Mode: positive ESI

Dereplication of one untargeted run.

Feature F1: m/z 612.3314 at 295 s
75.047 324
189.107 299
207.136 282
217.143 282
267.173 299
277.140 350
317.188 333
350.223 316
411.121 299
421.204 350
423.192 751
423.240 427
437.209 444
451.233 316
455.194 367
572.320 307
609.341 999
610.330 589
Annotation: Unassigned.

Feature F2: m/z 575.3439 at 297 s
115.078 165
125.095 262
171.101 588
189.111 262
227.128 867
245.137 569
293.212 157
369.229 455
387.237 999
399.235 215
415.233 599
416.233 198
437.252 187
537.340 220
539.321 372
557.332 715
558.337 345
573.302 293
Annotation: Ion C29H51O11+, likely [M+H]+ of C29H50O11; structure open. Likely class: Glycerolipids.
Annotated peaks: 557.332: C29H49O10+ (loss of H2O) | 539.321: C29H47O9+ (loss of 2 H2O) | 415.233: C21H35O8+ (loss of C8H16O3) | 399.235: C21H35O7+ (loss of C8H16O4) | 387.237: C20H35O7+ (loss of C9H16O4) | 245.137: C12H21O5+ | 171.101: C9H15O3+ | 125.095: C8H13O+

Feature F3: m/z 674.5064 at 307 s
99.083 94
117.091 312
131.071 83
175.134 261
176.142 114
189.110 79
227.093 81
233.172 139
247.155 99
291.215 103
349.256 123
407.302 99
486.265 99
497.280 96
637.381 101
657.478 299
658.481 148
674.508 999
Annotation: Ion C37H69N3NaO6+; neutral C37H69N3O6, RDBE 5; structure open.
Annotated peaks: 674.508: C37H69N3NaO6+ precursor | 657.478: C37H66N2NaO6+ (loss of NH3) | 407.302: C24H41NO4+• | 291.215: C15H31O5+ | 227.093: C14H13NO2+• | 176.142: C12H18N+ | 175.134: C12H17N+• | 131.071: C6H11O3+ | 117.091: C6H13O2+

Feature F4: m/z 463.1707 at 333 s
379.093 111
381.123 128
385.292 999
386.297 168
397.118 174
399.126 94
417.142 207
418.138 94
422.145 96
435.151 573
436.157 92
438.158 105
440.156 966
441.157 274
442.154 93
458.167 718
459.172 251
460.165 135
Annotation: Unknown.

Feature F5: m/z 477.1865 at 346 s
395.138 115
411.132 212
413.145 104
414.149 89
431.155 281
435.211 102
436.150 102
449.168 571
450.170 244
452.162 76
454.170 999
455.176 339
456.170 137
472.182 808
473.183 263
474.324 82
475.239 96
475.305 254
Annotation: No annotation.

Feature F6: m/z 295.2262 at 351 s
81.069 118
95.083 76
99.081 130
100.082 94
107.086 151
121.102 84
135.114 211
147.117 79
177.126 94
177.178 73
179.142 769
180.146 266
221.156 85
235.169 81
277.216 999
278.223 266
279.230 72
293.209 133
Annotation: Ion C18H31O3+, likely [M+H]+ of C18H30O3; structure open.
Annotated peaks: 278.223: C18H30O2+• | 277.216: C18H29O2+ (loss of H2O) | 235.169: C15H23O2+ (loss of C3H8O) | 179.142: C12H19O+ (loss of C6H12O2) | 177.126: C12H17O+ (loss of C6H14O2) | 147.117: C11H15+ (loss of C7H16O3) | 107.086: C8H11+ (loss of C10H20O3) | 99.081: C6H11O+ (loss of C12H20O2) | 81.069: C6H9+

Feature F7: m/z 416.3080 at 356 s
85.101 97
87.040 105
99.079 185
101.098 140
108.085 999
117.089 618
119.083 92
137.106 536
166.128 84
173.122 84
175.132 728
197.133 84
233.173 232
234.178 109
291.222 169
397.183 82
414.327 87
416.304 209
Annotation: No annotation.

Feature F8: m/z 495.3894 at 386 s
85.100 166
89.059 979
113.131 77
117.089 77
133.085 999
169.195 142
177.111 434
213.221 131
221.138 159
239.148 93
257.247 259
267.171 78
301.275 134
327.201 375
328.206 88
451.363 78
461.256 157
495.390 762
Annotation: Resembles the [M+H]+ spectrum of Laureth-5 (CCCCCCCCCCCCOCCOCCOCCOCCOCCO, m/z 407.3367); the precursor differs by +C4H8O2. Likely C26H54O8, observed as [M+H]+. Treat the relationship as a lead only.
Annotated peaks: 495.390: C26H55O8+ precursor | 327.201: C14H31O8+ (loss of C12H24) | 257.247: C16H33O2+ | 239.148: C10H23O6+ | 221.138: C10H21O5+ | 177.111: C8H17O4+ | 169.195: C12H25+ | 133.085: C6H13O3+ | 89.059: C4H9O2+ | 85.100: C6H13+

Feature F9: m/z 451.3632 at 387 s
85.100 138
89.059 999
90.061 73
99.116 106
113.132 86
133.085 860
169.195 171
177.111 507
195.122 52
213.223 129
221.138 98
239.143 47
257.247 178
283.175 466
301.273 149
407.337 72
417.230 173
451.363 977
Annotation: Ion C24H51O7+, likely [M+H]+ of C24H50O7; structure open.
Structure candidates for C24H50O7 [M+H]+, most likely first: Hexaethylene glycol monododecyl ether, CCCCCCCCCCCCOCCOCCOCCOCCOCCOCCO: 46% | none of these: 54%
Annotated peaks: 451.363: C24H51O7+ precursor | 407.337: C22H47O6+ (loss of C2H4O) | 301.273: C18H37O3+ (loss of C6H14O4) | 283.175: C12H27O7+ (loss of C12H24) | 257.247: C16H33O2+ (loss of C8H18O5) | 195.122: C8H19O5+ | 169.195: C12H25+ | 113.132: C8H17+ | 99.116: C7H15+ | 85.100: C6H13+

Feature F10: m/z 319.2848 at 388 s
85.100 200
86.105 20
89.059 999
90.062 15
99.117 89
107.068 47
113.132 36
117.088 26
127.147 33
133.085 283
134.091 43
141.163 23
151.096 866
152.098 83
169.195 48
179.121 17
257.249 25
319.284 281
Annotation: Level 3: C18H38O4 | [M+H]+ | Triethylene Glycol Monododecyl Ether or isomer | CCCCCCCCCCCCOCCOCCOCCO Chain isomers are possible.
Annotated peaks: 319.284: C18H39O4+ precursor | 151.096: C6H15O4+ (loss of C12H24) | 113.132: C8H17+ | 99.117: C7H15+ | 85.100: C6H13+

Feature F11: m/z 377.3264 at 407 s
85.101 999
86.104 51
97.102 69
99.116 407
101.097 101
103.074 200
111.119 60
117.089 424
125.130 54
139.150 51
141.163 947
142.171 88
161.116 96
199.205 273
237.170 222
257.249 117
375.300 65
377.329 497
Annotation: Ion C21H45O5+, likely [M+H]+ of C21H44O5; structure open.
Annotated peaks: 377.329: C21H45O5+ precursor | 199.205: C13H27O+ (loss of C8H18O4) | 141.163: C10H21+ | 103.074: C5H11O2+ | 99.116: C7H15+ | 97.102: C7H13+ | 85.101: C6H13+

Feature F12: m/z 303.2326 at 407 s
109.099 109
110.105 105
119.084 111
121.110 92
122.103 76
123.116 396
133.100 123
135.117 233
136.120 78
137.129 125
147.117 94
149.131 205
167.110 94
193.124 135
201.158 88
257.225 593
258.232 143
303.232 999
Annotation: Ion formula C20H31O2+; adduct and structure open. Likely class: Prenol lipids.
Annotated peaks: 303.232: C20H31O2+ precursor | 257.225: C19H29+ (loss of CH2O2) | 149.131: C11H17+ (loss of C9H14O2) | 147.117: C11H15+ (loss of C9H16O2) | 135.117: C10H15+ (loss of C10H16O2) | 133.100: C10H13+ (loss of C10H18O2) | 123.116: C9H15+ (loss of C11H16O2)

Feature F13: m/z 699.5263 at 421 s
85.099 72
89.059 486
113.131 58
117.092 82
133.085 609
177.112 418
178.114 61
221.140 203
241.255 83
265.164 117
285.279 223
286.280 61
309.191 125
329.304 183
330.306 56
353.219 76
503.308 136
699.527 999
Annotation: Ion C36H75O12+, likely [M+H]+ of C36H74O12; structure open.
Structure candidates for C36H74O12 [M+H]+, most likely first: CCCCCCCCCCCCCCOCCOCCOCCOCCOCCOCCOCCOCCOCCOCCOCCO: 47% | none of these: 53%
Annotated peaks: 699.527: C36H75O12+ precursor | 329.304: C20H41O3+ | 309.191: C14H29O7+ | 285.279: C18H37O2+ | 265.164: C12H25O6+ | 177.112: C8H17O4+ | 133.085: C6H13O3+ | 89.059: C4H9O2+

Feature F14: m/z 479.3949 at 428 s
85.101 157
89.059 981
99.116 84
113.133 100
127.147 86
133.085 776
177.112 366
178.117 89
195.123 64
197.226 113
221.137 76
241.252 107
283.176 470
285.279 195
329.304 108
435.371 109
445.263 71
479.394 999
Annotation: Ion C26H55O7+, likely [M+H]+ of C26H54O7; structure open.
Structure candidates for C26H54O7 [M+H]+, most likely first: 3,6,9,12,15,18-Hexaoxadotriacontan-1-ol, CCCCCCCCCCCCCCOCCOCCOCCOCCOCCOCCO: 47% | none of these: 53%
Annotated peaks: 479.394: C26H55O7+ precursor | 329.304: C20H41O3+ (loss of C6H14O4) | 285.279: C18H37O2+ (loss of C8H18O5) | 241.252: C16H33O+ | 197.226: C14H29+ | 195.123: C8H19O5+ | 127.147: C9H19+ | 113.133: C8H17+ | 99.116: C7H15+ | 85.101: C6H13+

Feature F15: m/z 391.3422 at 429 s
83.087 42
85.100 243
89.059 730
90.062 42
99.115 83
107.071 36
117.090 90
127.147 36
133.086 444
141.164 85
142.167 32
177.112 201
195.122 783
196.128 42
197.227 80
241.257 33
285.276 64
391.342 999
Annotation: Ion C22H47O5+, likely [M+H]+ of C22H46O5; structure open.
Structure candidates for C22H46O5 [M+H]+, most likely first: 2-[2-[2-(2-tetradecoxyethoxy)ethoxy]ethoxy]ethanol, CCCCCCCCCCCCCCOCCOCCOCCOCCO: 48% | none of these: 52%
Annotated peaks: 391.342: C22H47O5+ precursor | 195.122: C8H19O5+ (loss of C14H28) | 141.164: C10H21+ | 127.147: C9H19+ | 117.090: C6H13O2+ | 85.100: C6H13+

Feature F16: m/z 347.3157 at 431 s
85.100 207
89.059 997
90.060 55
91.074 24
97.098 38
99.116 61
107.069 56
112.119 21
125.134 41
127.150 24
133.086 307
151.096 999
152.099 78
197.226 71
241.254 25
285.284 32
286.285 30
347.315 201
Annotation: Ion formula C20H43O4+; adduct and structure open.
Annotated peaks: 347.315: C20H43O4+ precursor | 197.226: C14H29+ (loss of C6H14O4) | 151.096: C6H15O4+ (loss of C14H28) | 107.069: C4H11O3+ | 99.116: C7H15+ | 85.100: C6H13+

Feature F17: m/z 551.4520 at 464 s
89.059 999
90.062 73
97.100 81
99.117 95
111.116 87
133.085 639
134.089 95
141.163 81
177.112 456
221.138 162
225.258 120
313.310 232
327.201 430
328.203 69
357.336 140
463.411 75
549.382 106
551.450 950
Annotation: Ion C30H63O8+, likely [M+H]+ of C30H62O8; structure open.
Structure candidates for C30H62O8 [M+H]+, most likely first: CCCCCCCCCCCCCCCCOCCOCCOCCOCCOCCOCCOCCO: 30% | none of these: 70%
Annotated peaks: 551.450: C30H63O8+ precursor | 357.336: C22H45O3+ (loss of C8H18O5) | 327.201: C14H31O8+ | 313.310: C20H41O2+ | 225.258: C16H33+ | 141.163: C10H21+ | 111.116: C8H15+ | 99.117: C7H15+

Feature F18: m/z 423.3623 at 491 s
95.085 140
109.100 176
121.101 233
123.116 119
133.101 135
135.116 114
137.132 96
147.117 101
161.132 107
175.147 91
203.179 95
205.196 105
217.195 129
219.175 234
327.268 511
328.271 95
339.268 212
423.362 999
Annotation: Ion C30H47O+, likely [M+H]+ of C30H46O; structure open.
Annotated peaks: 423.362: C30H47O+ precursor | 339.268: C24H35O+ (loss of C6H12) | 327.268: C23H35O+ (loss of C7H12) | 219.175: C15H23O+ | 217.195: C16H25+ | 203.179: C15H23+ | 175.147: C13H19+ | 161.132: C12H17+ | 147.117: C11H15+ | 137.132: C10H17+ | 135.116: C10H15+ | 133.101: C10H13+ | 123.116: C9H15+ | 121.101: C9H13+ | 109.100: C8H13+ | 95.085: C7H11+

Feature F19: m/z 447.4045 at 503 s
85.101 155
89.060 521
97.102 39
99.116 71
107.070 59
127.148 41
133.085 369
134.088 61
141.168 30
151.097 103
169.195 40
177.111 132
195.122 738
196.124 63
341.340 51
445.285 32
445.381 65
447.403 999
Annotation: Ion C26H55O5+, likely [M+H]+ of C26H54O5; structure open.
Structure candidates for C26H54O5 [M+H]+, most likely first: 2-[2-[2-(2-octadecoxyethoxy)ethoxy]ethoxy]ethanol, CCCCCCCCCCCCCCCCCCOCCOCCOCCOCCO: 49% | none of these: 51%
Annotated peaks: 447.403: C26H55O5+ precursor | 341.340: C22H45O2+ (loss of C4H10O3) | 195.122: C8H19O5+ | 169.195: C12H25+ | 151.097: C6H15O4+ | 127.148: C9H19+ | 107.070: C4H11O3+ | 99.116: C7H15+ | 97.102: C7H13+ | 85.101: C6H13+
